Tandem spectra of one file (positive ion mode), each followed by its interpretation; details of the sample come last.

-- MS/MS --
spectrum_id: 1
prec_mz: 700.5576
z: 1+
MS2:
89.060; 401 C4H9O2+
97.101; 105 C7H13+
133.086; 999
134.090; 91
177.112; 549
178.115; 87
221.138; 183
223.152; 81
225.257; 118 C16H33+
239.147; 87
265.166; 80 C12H25O6+
269.282; 82 C18H37O+
283.169; 74 C19H23O2+
309.188; 80
313.308; 222
327.199; 89
357.336; 172 C22H45O3+
371.229; 76 C16H35O9+
459.281; 116 C20H43O11+
683.530; 335 C36H75O11+ loss of NH3
684.531; 92
700.557; 243 precursor
Result: C36H78NO11+; most likely C36H74O11 as [M+NH4]+. No structure assigned. (p = 0.98). Retention time: 7.8 min.
Chance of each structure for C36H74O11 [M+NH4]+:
CCCCCCCCCCCCCCCCOCCOCCOCCOCCOCCOCCOCCOCCOCCOCCO (44%)
not listed (56%)

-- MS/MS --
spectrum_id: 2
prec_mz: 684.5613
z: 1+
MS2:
85.102; 54 C6H13+
89.060; 354
97.101; 66 C7H13+
111.116; 67 C8H15+
117.090; 90 C6H13O2+
133.086; 999
134.089; 68
177.112; 549
178.115; 60
221.138; 173
239.149; 79 C10H23O6+
253.287; 98
283.174; 95 C12H27O7+
297.314; 116 C20H41O+
327.201; 91 C14H31O8+
341.341; 167 C22H45O2+
371.227; 80 C16H35O9+
385.367; 102
415.253; 209 C18H39O10+
667.533; 396 C36H75O10+ loss of NH3
668.539; 181
684.560; 277 precursor
Result: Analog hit: Polidocanol | CCCCCCCCCCCCOCCOCCOCCOCCOCCOCCOCCOCCOCCO | [M+NH4]+ | delta +84.0939 | +C6H12. So [M+NH4]+ of C36H74O10. The scaffold is a hypothesis. Retention time: 8.4 min.

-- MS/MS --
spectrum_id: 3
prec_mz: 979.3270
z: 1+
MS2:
159.080; 53 C11H11O+
185.083; 119
209.074; 65
348.142; 65
501.159; 999
502.163; 150
506.520; 75
518.107; 53
556.143; 83
758.142; 63
Result: Composition C40H60NaO26+; not identified further. (p = 0.97). Retention time: 2.2 min.

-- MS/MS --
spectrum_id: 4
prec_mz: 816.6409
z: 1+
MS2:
87.044; 100 C4H7O2+
89.059; 607 C4H9O2+
97.101; 165 C7H13+
111.117; 228 C8H15+
131.068; 119
133.086; 999
134.089; 138
155.180; 92 C11H23+
177.113; 756
221.136; 163
265.162; 157
283.262; 203 C18H35O2+
297.320; 127
311.292; 158
320.259; 229 C20H34NO2+
321.263; 103
341.343; 227 C22H45O2+
385.366; 119 C24H49O3+
547.327; 112
799.618; 117 C42H87O13+ loss of NH3
814.556; 79
816.641; 513 precursor
Result: Composition C42H90NO13+; not identified further. (p = 0.94). Retention time: 8.3 min.

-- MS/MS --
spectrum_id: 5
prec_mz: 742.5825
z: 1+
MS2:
123.083; 67
227.132; 56
233.225; 71
245.224; 70
250.253; 124 C17H32N+
262.253; 999 C18H32N+
263.256; 177
280.264; 151 C18H34NO+
300.288; 111 C18H38NO2+
347.189; 73
415.236; 64 C21H35O8+
485.289; 231
486.288; 56
487.298; 72
532.503; 63
544.511; 144 C36H66NO2+
545.510; 94 C40H65+
546.520; 57
562.521; 103 C36H68NO3+
563.528; 63
724.576; 67 C42H78NO8+ loss of H2O
740.533; 72
Result: C42H80NO9+; most likely C42H79NO9 as [M+H]+. No structure assigned. (p = 0.94). Retention time: 9.0 min.

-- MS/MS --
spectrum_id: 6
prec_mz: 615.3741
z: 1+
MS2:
80.054; 96
87.043; 148
89.060; 505 C4H9O2+
102.065; 128
115.074; 146
131.071; 120 C6H11O3+
133.086; 999
134.090; 178
144.076; 92
146.094; 94
165.086; 106
167.075; 88
175.092; 142
177.112; 512
195.126; 118
261.113; 122 C15H17O4+
288.164; 92
331.181; 88
373.132; 88
393.210; 166 C18H33O9+
501.285; 104 C29H41O7+
525.287; 152
Result: Composition C32H55O11+; not identified further. (p = 0.93). Retention time: 4.2 min.

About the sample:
Species: Homo sapiens
Mass spectrometer: maXis
Preparation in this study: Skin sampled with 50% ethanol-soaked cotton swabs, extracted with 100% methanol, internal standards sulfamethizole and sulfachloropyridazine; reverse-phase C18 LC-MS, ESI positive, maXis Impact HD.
Extract: methanol 100%
Time: lab visit
Side: Right
Treatment: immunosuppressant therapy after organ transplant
Clinical group: transplant recipients, chronic illness
Material: face skin swab
Method: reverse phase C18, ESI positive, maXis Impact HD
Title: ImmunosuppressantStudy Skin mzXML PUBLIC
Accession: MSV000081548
